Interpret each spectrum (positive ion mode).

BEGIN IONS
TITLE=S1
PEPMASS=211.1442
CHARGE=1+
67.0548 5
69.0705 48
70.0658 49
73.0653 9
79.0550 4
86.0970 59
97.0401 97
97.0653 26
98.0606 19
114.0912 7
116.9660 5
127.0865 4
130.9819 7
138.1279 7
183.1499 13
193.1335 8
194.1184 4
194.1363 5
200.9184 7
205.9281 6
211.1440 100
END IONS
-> C11H19N2O2+; most likely C11H18N2O2 as [M+H]+. No structure assigned. Likely class: Carboxylic acids and derivatives. (p = 0.99). Eluted at 88 s.
Chance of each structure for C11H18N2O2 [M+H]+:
- Cyclo(proline-leucine), CC(C)CC1NC(=O)C2CCCN2C1=O: 0.44
- CC(C)C1CC(=O)N2CCCC2C(=O)N1: 0.03
- CCCCC1NC(=O)C2CCCN2C1=O: 0.03
- none of these: 0.50
Peaks:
- 67.0548: C5H7+
- 69.0705: C5H9+
- 70.0658: C4H8N+
- 73.0653: C4H9O+
- 79.0550: C6H7+
- 86.0970: C5H12N+
- 97.0401: C4H5N2O+
- 97.0653: C6H9O+
- 98.0606: C5H8NO+
- 114.0912: C6H12NO+ loss of C5H7NO
- 127.0865: C6H11N2O+ loss of C5H8O
- 138.1279: C9H16N+ loss of C2H3NO2
- 183.1499: C10H19N2O+ loss of CO
- 193.1335: C11H17N2O+ loss of H2O
- 194.1184: C11H16NO2+ loss of NH3
- 211.1440: C11H19N2O2+ precursor

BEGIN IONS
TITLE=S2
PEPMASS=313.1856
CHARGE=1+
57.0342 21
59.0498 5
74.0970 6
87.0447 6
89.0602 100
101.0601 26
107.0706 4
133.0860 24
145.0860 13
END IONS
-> C13H29O8+; most likely C13H28O8 as [M+H]+. No structure assigned. Likely class: Glycerolipids. (p = 0.99). Eluted at 119 s.
Chance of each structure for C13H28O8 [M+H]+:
- OCCOCCOCCOCC(O)COCCOCCO (in silico): 0.13
- OCCOCCOCCOCC(CO)OCCOCCO: 0.08
- OCCOCCOCC(COCCO)OCCOCCO: 0.04
- pentaerythritol ethoxylate (3/4 EO/OH), OCCOCC(COCCO)(COCCO)COCCO: 0.03
- none of these: 0.72
Peaks:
- 57.0342: C3H5O+
- 59.0498: C3H7O+
- 87.0447: C4H7O2+
- 89.0602: C4H9O2+
- 101.0601: C5H9O2+
- 107.0706: C4H11O3+
- 133.0860: C6H13O3+
- 145.0860: C7H13O3+

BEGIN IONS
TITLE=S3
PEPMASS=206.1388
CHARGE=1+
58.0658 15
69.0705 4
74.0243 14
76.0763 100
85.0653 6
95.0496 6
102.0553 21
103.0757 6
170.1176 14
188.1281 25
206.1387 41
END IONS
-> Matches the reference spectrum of Dexpanthenol. Formula C9H19NO4, ion [M+H]+, structure CC(C)(CO)C(O)C(=O)NCCCO. No standard was run, so an isomer is possible. (Lipids and lipid-like molecules / Fatty Acyls). Eluted at 86 s.
Peaks:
- 58.0658: C3H8N+
- 69.0705: C5H9+
- 74.0243: C2H4NO2+
- 76.0763: C3H10NO+
- 85.0653: C5H9O+
- 95.0496: C6H7O+
- 102.0553: C4H8NO2+
- 103.0757: C5H11O2+
- 170.1176: C9H16NO2+ loss of 2 H2O
- 188.1281: C9H18NO3+ loss of H2O
- 206.1387: C9H20NO4+ precursor

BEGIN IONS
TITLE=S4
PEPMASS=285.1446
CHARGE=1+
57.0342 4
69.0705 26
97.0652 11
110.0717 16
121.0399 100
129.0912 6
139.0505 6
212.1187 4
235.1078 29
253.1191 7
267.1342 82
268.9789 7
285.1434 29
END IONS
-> The ion is C13H21N2O5+. (p = 0.90). Eluted at 93 s.
Peaks:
- 57.0342: C3H5O+
- 69.0705: C5H9+
- 97.0652: C6H9O+
- 121.0399: C6H5N2O+
- 129.0912: C7H13O2+
- 139.0505: C6H7N2O2+
- 235.1078: C12H15N2O3+ loss of CH6O2
- 253.1191: C12H17N2O4+ loss of CH4O
- 267.1342: C13H19N2O4+ loss of H2O
- 285.1434: C13H21N2O5+ precursor

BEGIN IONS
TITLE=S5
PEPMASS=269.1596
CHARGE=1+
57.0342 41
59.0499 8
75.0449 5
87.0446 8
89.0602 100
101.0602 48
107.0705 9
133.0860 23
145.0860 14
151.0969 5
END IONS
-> C11H25O7+; most likely C11H24O7 as [M+H]+. No structure assigned. (p = 0.95). Eluted at 95 s.
Chance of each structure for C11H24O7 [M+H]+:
- 1,3-bis[2-(2-hydroxyethoxy)ethoxy]propan-2-ol, OCCOCCOCC(O)COCCOCCO: 0.21
- 2-[2-[2,3-bis(2-hydroxyethoxy)propoxy]ethoxy]ethanol, OCCOCCOCC(COCCO)OCCO: 0.09
- 2-[2-[1,3-bis(2-hydroxyethoxy)propan-2-yloxy]ethoxy]ethanol, OCCOCCOC(COCCO)COCCO: 0.07
- OCCOCCOCC(CO)OCCOCCO (in silico): 0.03
- none of these: 0.60
Peaks:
- 57.0342: C3H5O+
- 59.0499: C3H7O+
- 75.0449: C3H7O2+
- 87.0446: C4H7O2+
- 89.0602: C4H9O2+
- 101.0602: C5H9O2+
- 107.0705: C4H11O3+
- 133.0860: C6H13O3+
- 145.0860: C7H13O3+
- 151.0969: C6H15O4+

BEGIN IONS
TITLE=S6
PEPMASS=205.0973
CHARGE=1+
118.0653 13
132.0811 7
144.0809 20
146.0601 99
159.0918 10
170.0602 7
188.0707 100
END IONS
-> Level 2: Tryptophan | C11H12N2O2 | [M+H]+ | NC(Cc1c[nH]c2ccccc12)C(=O)O Could also be O=C(O)CNCc1c[nH]c2ccccc12. Compound class: Indoles and derivatives. Eluted at 111 s.
Peaks:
- 118.0653: C8H8N+ loss of C3H5NO2
- 132.0811: C9H10N+ loss of C2H3NO2
- 144.0809: C10H10N+ loss of CH3NO2
- 146.0601: C9H8NO+ loss of C2H5NO
- 159.0918: C10H11N2+ loss of CH2O2
- 170.0602: C11H8NO+ loss of H2O + NH3
- 188.0707: C11H10NO2+ loss of NH3

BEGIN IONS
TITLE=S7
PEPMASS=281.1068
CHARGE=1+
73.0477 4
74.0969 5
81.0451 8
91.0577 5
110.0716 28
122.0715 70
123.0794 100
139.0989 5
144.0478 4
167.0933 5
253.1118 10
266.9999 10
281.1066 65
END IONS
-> Best ion formula, uncertain: C12H17N4O2S+. Another ion of the same compound would help confirm this. (p = 0.55). Eluted at 102 s.
Peaks:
- 74.0969: C4H12N+
- 81.0451: C4H5N2+
- 91.0577: C4H11S+
- 110.0716: C5H8N3+
- 122.0715: C6H8N3+
- 123.0794: C6H9N3+•
- 139.0989: C6H11N4+
- 144.0478: C6H10NOS+
- 167.0933: C7H11N4O+
- 253.1118: C11H17N4OS+ loss of CO
- 281.1066: C12H17N4O2S+ precursor

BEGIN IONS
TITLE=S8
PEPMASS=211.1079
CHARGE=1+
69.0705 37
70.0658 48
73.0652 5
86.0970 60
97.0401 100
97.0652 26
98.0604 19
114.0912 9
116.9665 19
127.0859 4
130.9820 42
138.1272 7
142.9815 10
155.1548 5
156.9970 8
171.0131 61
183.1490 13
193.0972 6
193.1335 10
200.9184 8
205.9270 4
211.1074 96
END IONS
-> The ion is C10H15N2O3+. (p = 0.99). Eluted at 98 s.
Peaks:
- 69.0705: C5H9+
- 70.0658: C4H8N+
- 73.0652: C4H9O+
- 86.0970: C5H12N+
- 97.0401: C4H5N2O+
- 97.0652: C6H9O+
- 98.0604: C5H8NO+
- 114.0912: C6H12NO+ loss of C4H3NO2
- 193.0972: C10H13N2O2+ loss of H2O
- 211.1074: C10H15N2O3+ precursor

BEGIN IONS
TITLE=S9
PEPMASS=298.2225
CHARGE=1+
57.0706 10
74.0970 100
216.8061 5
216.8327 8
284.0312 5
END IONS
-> Unassigned. Eluted at 86 s.

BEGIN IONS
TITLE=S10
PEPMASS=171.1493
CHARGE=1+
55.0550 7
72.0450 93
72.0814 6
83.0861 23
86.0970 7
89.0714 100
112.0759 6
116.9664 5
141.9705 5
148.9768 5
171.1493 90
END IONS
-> C9H19N2O+; most likely C9H18N2O as [M+H]+. No structure assigned. (p = 0.93). Eluted at 102 s.
Chance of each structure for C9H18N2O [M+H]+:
- 3-Cyclohexyl-1,1-dimethylurea, CN(C)C(=O)NC1CCCCC1: 0.30
- none of these: 0.70
Peaks:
- 55.0550: C4H7+
- 72.0450: C3H6NO+ loss of C6H13N
- 72.0814: C4H10N+ loss of C5H9NO
- 83.0861: C6H11+ loss of C3H8N2O
- 86.0970: C5H12N+ loss of C4H7NO
- 89.0714: C3H9N2O+ loss of C6H10
- 112.0759: C6H10NO+ loss of C3H9N
- 171.1493: C9H19N2O+ precursor

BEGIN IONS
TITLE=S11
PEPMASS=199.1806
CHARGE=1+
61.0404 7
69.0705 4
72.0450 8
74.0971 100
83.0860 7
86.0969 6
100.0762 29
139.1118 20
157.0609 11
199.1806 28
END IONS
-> The ion is C11H23N2O+. Likely class: Organic carbonic acids and derivatives. Possibly formed in the source. (p = 1.00). Eluted at 106 s.
Peaks:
- 69.0705: C5H9+
- 72.0450: C3H6NO+
- 74.0971: C4H12N+
- 83.0860: C6H11+
- 86.0969: C5H12N+
- 100.0762: C5H10NO+ loss of C6H13N
- 139.1118: C9H15O+ loss of C2H8N2
- 199.1806: C11H23N2O+ precursor

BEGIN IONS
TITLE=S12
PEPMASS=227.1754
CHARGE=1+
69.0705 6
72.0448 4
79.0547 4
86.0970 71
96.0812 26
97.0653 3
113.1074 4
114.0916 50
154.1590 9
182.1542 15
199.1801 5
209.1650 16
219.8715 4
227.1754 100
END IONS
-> The ion is C12H23N2O2+. Likely class: Carboxylic acids and derivatives. (p = 1.00). Eluted at 119 s.
Peaks:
- 69.0705: C5H9+
- 72.0448: C3H6NO+
- 79.0547: C6H7+
- 86.0970: C5H12N+
- 96.0812: C6H10N+
- 97.0653: C6H9O+
- 113.1074: C6H13N2+
- 114.0916: C6H12NO+
- 154.1590: C10H20N+ loss of C2H3NO2
- 182.1542: C11H20NO+ loss of CH3NO
- 209.1650: C12H21N2O+ loss of H2O
- 227.1754: C12H23N2O2+ precursor

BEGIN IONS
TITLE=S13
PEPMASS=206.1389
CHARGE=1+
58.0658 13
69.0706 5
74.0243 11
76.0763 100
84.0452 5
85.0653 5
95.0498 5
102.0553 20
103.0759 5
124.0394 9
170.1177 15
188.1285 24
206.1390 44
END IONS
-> Neutral formula C9H19NO4 ([M+H]+); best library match Dexpanthenol, SMILES CC(C)(CO)C(O)C(=O)NCCCO. Eluted at 92 s.
Peaks:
- 58.0658: C3H8N+
- 69.0706: C5H9+
- 74.0243: C2H4NO2+
- 76.0763: C3H10NO+
- 84.0452: C4H6NO+
- 85.0653: C5H9O+
- 95.0498: C6H7O+
- 102.0553: C4H8NO2+
- 103.0759: C5H11O2+
- 170.1177: C9H16NO2+ loss of 2 H2O
- 188.1285: C9H18NO3+ loss of H2O
- 206.1390: C9H20NO4+ precursor

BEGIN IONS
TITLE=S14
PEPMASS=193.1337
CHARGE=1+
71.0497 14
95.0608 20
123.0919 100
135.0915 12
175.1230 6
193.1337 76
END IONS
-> The ion is C11H17N2O+. (p = 0.98). Eluted at 102 s.
Peaks:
- 71.0497: C4H7O+
- 95.0608: C5H7N2+ loss of C6H10O
- 123.0919: C7H11N2+ loss of C4H6O
- 135.0915: C8H11N2+ loss of C3H6O
- 175.1230: C11H15N2+ loss of H2O
- 193.1337: C11H17N2O+ precursor

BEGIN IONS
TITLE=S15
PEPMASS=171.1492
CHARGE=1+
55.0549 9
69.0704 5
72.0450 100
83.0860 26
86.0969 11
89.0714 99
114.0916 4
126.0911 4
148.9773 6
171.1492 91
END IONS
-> C9H19N2O+; most likely C9H18N2O as [M+H]+. No structure assigned. (p = 0.93). Eluted at 119 s.
Chance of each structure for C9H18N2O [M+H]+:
- 3-Cyclohexyl-1,1-dimethylurea, CN(C)C(=O)NC1CCCCC1: 0.30
- none of these: 0.70
Peaks:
- 55.0549: C4H7+
- 69.0704: C5H9+
- 72.0450: C3H6NO+ loss of C6H13N
- 83.0860: C6H11+ loss of C3H8N2O
- 86.0969: C5H12N+ loss of C4H7NO
- 89.0714: C3H9N2O+ loss of C6H10
- 114.0916: C6H12NO+ loss of C3H7N
- 126.0911: C7H12NO+ loss of C2H7N
- 171.1492: C9H19N2O+ precursor

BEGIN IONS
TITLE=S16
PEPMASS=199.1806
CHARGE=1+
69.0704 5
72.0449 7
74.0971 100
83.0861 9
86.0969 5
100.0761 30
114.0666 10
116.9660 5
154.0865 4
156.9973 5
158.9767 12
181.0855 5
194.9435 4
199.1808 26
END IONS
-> C11H23N2O+; most likely C11H22N2O as [M+H]+. No structure assigned. Likely class: Organic carbonic acids and derivatives. (p = 0.92). Eluted at 93 s.
Chance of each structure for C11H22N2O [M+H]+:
- 3-cyclohexyl-1,1-diethylurea, CCN(CC)C(=O)NC1CCCCC1: 0.20
- none of these: 0.80
Peaks:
- 69.0704: C5H9+
- 72.0449: C3H6NO+
- 74.0971: C4H12N+
- 83.0861: C6H11+
- 86.0969: C5H12N+
- 100.0761: C5H10NO+ loss of C6H13N
- 199.1808: C11H23N2O+ precursor

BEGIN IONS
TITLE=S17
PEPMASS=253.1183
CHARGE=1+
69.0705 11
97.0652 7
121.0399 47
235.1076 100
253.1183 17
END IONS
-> C12H17N2O4+; most likely C12H16N2O4 as [M+H]+. No structure assigned. (p = 0.94). Eluted at 110 s.
Chance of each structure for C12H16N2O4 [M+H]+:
- Ser-phe, NC(CO)C(=O)NC(Cc1ccccc1)C(=O)O: 0.10
- none of these: 0.90
Peaks:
- 69.0705: C5H9+
- 97.0652: C6H9O+
- 121.0399: C6H5N2O+
- 235.1076: C12H15N2O3+ loss of H2O
- 253.1183: C12H17N2O4+ precursor

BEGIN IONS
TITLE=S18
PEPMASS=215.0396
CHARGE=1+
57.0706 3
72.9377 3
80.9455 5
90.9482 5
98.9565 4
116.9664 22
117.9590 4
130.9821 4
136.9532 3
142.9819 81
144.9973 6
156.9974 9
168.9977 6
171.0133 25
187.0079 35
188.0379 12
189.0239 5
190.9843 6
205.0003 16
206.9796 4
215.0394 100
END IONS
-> Not annotated. Eluted at 100 s.

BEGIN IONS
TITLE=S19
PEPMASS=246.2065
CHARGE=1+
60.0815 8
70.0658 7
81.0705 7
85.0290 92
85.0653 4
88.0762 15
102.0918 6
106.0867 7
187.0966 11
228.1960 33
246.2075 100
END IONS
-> The ion is C13H28NO3+. (p = 0.99). Eluted at 124 s.
Peaks:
- 60.0815: C3H10N+
- 70.0658: C4H8N+
- 81.0705: C6H9+
- 85.0290: C4H5O2+
- 85.0653: C5H9O+
- 88.0762: C4H10NO+
- 102.0918: C5H12NO+
- 106.0867: C4H12NO2+
- 228.1960: C13H26NO2+ loss of H2O
- 246.2075: C13H28NO3+ precursor

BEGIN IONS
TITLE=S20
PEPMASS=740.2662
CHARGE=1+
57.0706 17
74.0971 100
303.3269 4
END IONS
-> Not annotated. Eluted at 92 s.

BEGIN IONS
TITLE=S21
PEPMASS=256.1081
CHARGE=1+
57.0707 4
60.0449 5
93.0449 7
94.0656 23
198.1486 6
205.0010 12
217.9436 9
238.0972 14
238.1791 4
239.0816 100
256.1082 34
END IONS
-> The ion is C14H14N3O2+. (p = 0.97). Eluted at 117 s.
Peaks:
- 57.0707: C4H9+
- 60.0449: C2H6NO+
- 93.0449: C5H5N2+
- 94.0656: C6H8N+
- 239.0816: C14H11N2O2+ loss of NH3
- 256.1082: C14H14N3O2+ precursor

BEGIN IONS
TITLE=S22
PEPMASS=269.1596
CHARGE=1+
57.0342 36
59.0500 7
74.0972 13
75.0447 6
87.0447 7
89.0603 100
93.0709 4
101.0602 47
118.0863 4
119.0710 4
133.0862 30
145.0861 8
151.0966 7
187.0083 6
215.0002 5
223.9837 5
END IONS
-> C11H25O7+; most likely C11H24O7 as [M+H]+. No structure assigned. Likely class: Glycerolipids. (p = 0.98). Eluted at 101 s.
Chance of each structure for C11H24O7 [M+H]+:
- OCCOCCOCCOCC(O)COCCO (in silico): 0.12
- OCCOCCOCCOCCOCC(O)CO: 0.11
- none of these: 0.77
Peaks:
- 57.0342: C3H5O+
- 59.0500: C3H7O+
- 75.0447: C3H7O2+
- 87.0447: C4H7O2+
- 89.0603: C4H9O2+
- 93.0709: C7H9+
- 101.0602: C5H9O2+
- 119.0710: C5H11O3+
- 133.0862: C6H13O3+
- 145.0861: C7H13O3+
- 151.0966: C6H15O4+

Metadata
Mass spectrometer: Q Exactive HF
Preparation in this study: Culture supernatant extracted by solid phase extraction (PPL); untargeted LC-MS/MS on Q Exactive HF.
Run details: extract: solid phase extraction (PPL); run type: medium control
Project: Iron Oxidizing Bacteria Exo-Metabolomics
